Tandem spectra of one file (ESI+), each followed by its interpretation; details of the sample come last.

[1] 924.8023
++++ (60-100%): 625.5179 [C41H69O4+] | +++ (25-60%): 81.0702 [C6H9+] 95.0854 [C7H11+] 165.8396 223.2248 603.5316 718.4529 833.8029 [C57H103NO2+•] | ++ (5-25%): 80.0682 378.0399
Assignment: Composition C59H106NO6+; not identified further. Likely class: Glycerolipids. (p = 0.98).

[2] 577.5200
++++ (60-100%): 577.5192 [C37H69O4+ precursor] | ++ (5-25%): 57.0703 [C4H9+] 67.0545 [C5H7+] 69.0701 [C5H9+] 71.0858 [C5H11+] 81.0702 [C6H9+] 83.0858 [C6H11+] 85.1014 [C6H13+] 95.0857 [C7H11+] 97.1016 [C7H13+] 109.1014 [C8H13+] 111.1168 [C8H15+] 121.1013 [C9H13+] 123.1171 [C9H15+] 135.1172 [C10H15+] 137.1330 [C10H17+] 239.2378 [C16H31O+] 265.2522 [C18H33O+] | + (0-5%): 55.0546 [C4H7+] 73.8974 107.0857 [C8H11+] 113.0964 [C7H13O+] 149.1322 [C11H17+] 165.1643 [C12H21+] 247.2430 [C18H31+]
Assignment: Ion formula probably C37H69O4+.

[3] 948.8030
++++ (60-100%): 603.5338 [C39H71O4+] | +++ (25-60%): 135.1170 [C10H15+] 649.5140 | ++ (5-25%): 72.9483 81.0699 [C6H9+] 95.0853 [C7H11+] 178.2073 195.0607 531.7521 798.5652 878.0764
Assignment: Likely formula C61H102O6 ([M+NH4]+, ion C61H106NO6+). Likely class: Glycerolipids. (p = 0.95).

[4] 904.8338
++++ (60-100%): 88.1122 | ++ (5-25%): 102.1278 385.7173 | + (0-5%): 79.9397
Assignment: Composition C57H110NO6+; not identified further. Likely class: Glycerolipids. (p = 0.93).

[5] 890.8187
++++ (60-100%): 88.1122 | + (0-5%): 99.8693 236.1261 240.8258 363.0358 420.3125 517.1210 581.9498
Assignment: Composition C56H108NO6+; not identified further. (p = 0.93).

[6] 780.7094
++++ (60-100%): 509.4588 [C32H61O4+] 535.4717 [C34H63O4+] | +++ (25-60%): 507.4405 [C32H59O4+] 521.4576 [C33H61O4+] | ++ (5-25%): 71.0857 [C5H11+] 81.0702 [C6H9+] 83.0855 [C6H11+] 83.9097 87.9832 95.0856 [C7H11+] 109.1015 [C8H13+] 135.1164 [C10H15+] 162.0529 211.2058 [C14H27O+] 285.2436 [C17H33O3+] 299.2579 [C18H35O3+] 481.4300 495.4404 [C31H59O4+] 523.4702 537.4880 [C34H65O4+] 549.4874 [C35H65O4+] 563.5029 [C36H67O4+]
Assignment: Lipid: TG 45:1 (C48H90O6, [M+NH4]+). Sum composition; the individual chains are not resolved.

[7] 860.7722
++++ (60-100%): 561.4889 [C36H65O4+] 589.5214 [C38H69O4+] | +++ (25-60%): 575.5039 [C37H67O4+] | ++ (5-25%): 65.0511 80.0278 81.0701 [C6H9+] 95.0857 [C7H11+] 121.1015 [C9H13+] 206.1462 270.7346 339.2858 563.5060 [C36H67O4+]
Assignment: Level 3: TG 51:3 | C54H98O6 | [M+NH4]+.

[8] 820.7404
++++ (60-100%): 549.4888 [C35H65O4+] | +++ (25-60%): 547.4741 [C35H63O4+] | ++ (5-25%): 81.0700 [C6H9+] 83.0855 [C6H11+] 95.0857 [C7H11+] 97.1013 [C7H13+] 109.1014 [C8H13+] 121.1015 [C9H13+] 123.1171 [C9H15+] 135.1173 [C10H15+] 219.2105 [C16H27+] 237.2214 [C16H29O+] 239.2374 [C16H31O+] 285.2431 [C17H33O3+] 311.2592 [C19H35O3+] 313.2740 [C19H37O3+] 521.4565 [C33H61O4+] 523.4724 [C33H63O4+] 535.4725 [C34H63O4+] 575.5062 [C37H67O4+] 577.5216 [C37H69O4+] | + (0-5%): 57.0703 69.0701 [C5H9+] 71.0858 [C5H11+] 111.0807 [C7H11O+] 149.1324 [C11H17+] 550.4900 563.5059 [C36H67O4+]
Assignment: Lipid: TG 48:2 (C51H94O6, [M+NH4]+).

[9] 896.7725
++++ (60-100%): 599.5032 [C39H67O4+] | ++ (5-25%): 81.0700 [C6H9+] 105.1071 195.7967 333.3097 618.0657 618.8137 888.2263 | + (0-5%): 81.9248 139.9009
Assignment: Level 3: TG 54:6 | C57H98O6 | [M+NH4]+.

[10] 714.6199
++++ (60-100%): 369.3523 [C27H45+] | ++ (5-25%): 51.9949 57.0443 110.9823 147.1173 [C11H15+] 161.1336 [C12H17+] 202.7700 514.4880 534.5085 | + (0-5%): 53.0605
Assignment: CE 22:6, C49H76O2, [M+NH4]+; cholesteryl ester by its class-specific fragments.

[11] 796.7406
++++ (60-100%): 523.4730 [C33H63O4+] | +++ (25-60%): 551.5042 [C35H67O4+] | ++ (5-25%): 71.0859 [C5H11+] 81.0700 [C6H9+] 95.0857 [C7H11+] 211.2062 [C14H27O+] 239.2373 [C16H31O+] 495.4457 537.4913 | + (0-5%): 57.0402 57.0704 59.0496 69.0700 83.0856 85.1014 95.0361 97.1016 109.1017 123.1172 137.1326 255.2483 404.8450 509.4644 579.5370 649.6455
Assignment: triacylglycerol; TG 46:0; C49H94O6; [M+NH4]+.

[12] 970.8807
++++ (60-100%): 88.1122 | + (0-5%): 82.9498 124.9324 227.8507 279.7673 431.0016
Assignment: Composition C62H116NO6+; not identified further. Likely class: Glycerolipids. (p = 0.94).

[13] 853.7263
++++ (60-100%): 853.7271 [C53H98NaO6+ precursor] | ++ (5-25%): 549.4893 [C35H65O4+] 571.4716 | + (0-5%): 95.0862 [C7H11+] 122.8520 205.0464 330.6600 373.9482 379.0360 575.5043 577.5189 597.4917 599.5060 [C39H67O4+] 603.5370 [C39H71O4+] 625.5203 [C39H70NaO4+]
Assignment: Likely formula C53H98O6 ([M+Na]+, ion C53H98NaO6+). Likely class: Glycerolipids. (p = 0.97).

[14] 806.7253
++++ (60-100%): 535.4726 [C34H63O4+] | +++ (25-60%): 549.4890 [C35H65O4+] | ++ (5-25%): 81.0700 [C6H9+] 83.0857 [C6H11+] 95.0857 [C7H11+] 109.1013 [C8H13+] 121.1012 [C9H13+] 123.1169 [C9H15+] 135.1172 [C10H15+] 219.2110 [C16H27+] 237.2217 [C16H29O+] 299.2577 [C18H35O3+] 311.2576 [C19H35O3+] 313.2742 [C19H37O3+] 521.4570 [C33H61O4+] 533.4581 [C34H61O4+] 547.4715 [C35H63O4+] 561.4841 563.5026 [C36H67O4+] | + (0-5%): 57.0701 67.0545 97.1016 [C7H13+] 111.0810 223.2070 285.2412 507.4356 509.4542 628.1151
Assignment: [M+NH4]+ of TG 47:2, C50H92O6 (rule-based lipid annotation).

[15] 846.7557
++++ (60-100%): 547.4733 [C35H63O4+] 549.4885 [C35H65O4+] 575.5037 [C37H67O4+] | +++ (25-60%): 81.0701 [C6H9+] 180.1019 [C10H14NO2+] 220.1332 [C13H18NO2+] 601.5194 [C39H69O4+] | ++ (5-25%): 67.0543 [C5H7+] 69.0701 [C5H9+] 83.0857 [C6H11+] 95.0857 [C7H11+] 97.1013 [C7H13+] 109.1016 [C8H13+] 121.1016 [C9H13+] 123.1172 [C9H15+] 137.1328 [C10H17+] 165.0789 [C9H11NO2+•] 192.1019 [C11H14NO2+] 206.1179 [C12H16NO2+] 234.1494 [C14H20NO2+] 237.2219 [C16H29O+] 265.2532 [C18H33O+] 311.2589 [C19H35O3+] 339.2899 [C21H39O3+] 521.4567 [C33H61O4+] 573.4852 603.5301 | + (0-5%): 135.1168 [C10H15+]
Assignment: Composition C53H100NO6+; not identified further. Likely class: Glycerolipids. (p = 1.00).

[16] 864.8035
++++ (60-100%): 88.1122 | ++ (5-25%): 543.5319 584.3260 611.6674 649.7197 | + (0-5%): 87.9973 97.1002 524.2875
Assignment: Composition C54H106NO6+; not identified further. (p = 0.94).

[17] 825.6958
++++ (60-100%): 825.6953 [C51H94NaO6+ precursor] | ++ (5-25%): 543.4399 571.4741 [C37H63O4+] | + (0-5%): 59.0494 [C3H7O+] 145.9042 259.7915 306.7713 452.8325 549.4902 [C35H65O4+] 574.3672 597.4896
Assignment: Likely formula C51H94O6 ([M+Na]+, ion C51H94NaO6+). Likely class: Glycerolipids. (p = 0.94).

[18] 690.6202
++++ (60-100%): 369.3521 [C27H45+] | ++ (5-25%): 135.1165 [C10H15+] 147.1171 [C11H15+] 161.1325 [C12H17+] | + (0-5%): 59.0494 [C3H7O+] 69.9333 81.0700 89.1266 95.0857 175.1482 [C13H19+] 215.1800 287.2749 433.2298 568.2799 653.0079
Assignment: CE 20:4, C47H76O2, [M+NH4]+; cholesteryl ester by its class-specific fragments.

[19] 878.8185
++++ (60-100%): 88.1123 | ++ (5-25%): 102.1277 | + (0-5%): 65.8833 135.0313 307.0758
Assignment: Composition C55H108NO6+; not identified further. (p = 0.94).

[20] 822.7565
++++ (60-100%): 523.4728 [C33H63O4+] 549.4884 [C35H65O4+] 577.5198 [C37H69O4+] | ++ (5-25%): 57.0703 [C4H9+] 71.0858 [C5H11+] 81.0700 [C6H9+] 83.0857 [C6H11+] 85.1013 [C6H13+] 95.0857 [C7H11+] 97.1013 [C7H13+] 109.1013 [C8H13+] 123.1172 [C9H15+] 211.2061 [C14H27O+] 239.2371 [C16H31O+] 265.2534 [C18H33O+] 551.5037 [C35H67O4+] | + (0-5%): 67.0545 69.0701 [C5H9+] 111.1170 121.1015 135.1171 137.1329 [C10H17+] 313.2751 521.4578 [C33H61O4+] 535.4722 537.4863 550.4898 563.5043 [C36H67O4+]
Assignment: triacylglycerol; TG 48:1; C51H96O6; [M+NH4]+.

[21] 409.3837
++++ (60-100%): 409.3840 [C30H49+ precursor] | ++ (5-25%): 69.0702 [C5H9+] 81.0700 [C6H9+] 91.0852 95.0858 [C7H11+] 109.1013 [C8H13+] 137.1320 [C10H17+] 143.8129 149.1325 [C11H17+] 155.0331 175.1473 271.2440 285.2574 [C21H33+] 299.2177
Assignment: Composition C30H49+; not identified further. (p = 0.94).

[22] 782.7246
++++ (60-100%): 509.4580 [C32H61O4+] 523.4729 [C33H63O4+] 537.4872 [C34H65O4+] | ++ (5-25%): 57.0703 [C4H9+] 71.0858 [C5H11+] 81.0699 [C6H9+] 85.1014 [C6H13+] 95.0855 [C7H11+] 97.1014 [C7H13+] 225.2202 416.9831 551.5004 | + (0-5%): 67.0545 [C5H7+] 72.9093 83.0853 [C6H11+] 123.1170 [C9H15+] 253.3033
Assignment: Lipid: TG 45:0 (C48H92O6, [M+NH4]+).

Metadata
Organism: Homo sapiens
Acquired on: Thermo Q Exactive Orbitrap
Study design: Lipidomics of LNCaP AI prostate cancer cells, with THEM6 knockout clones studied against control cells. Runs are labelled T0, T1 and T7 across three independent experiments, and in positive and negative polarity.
Strain: LNCaP AI
Material: LNCaP AI cells
Extract: butanol-methanol (1:1)
Method: positive polarity, reversed-phase C18
This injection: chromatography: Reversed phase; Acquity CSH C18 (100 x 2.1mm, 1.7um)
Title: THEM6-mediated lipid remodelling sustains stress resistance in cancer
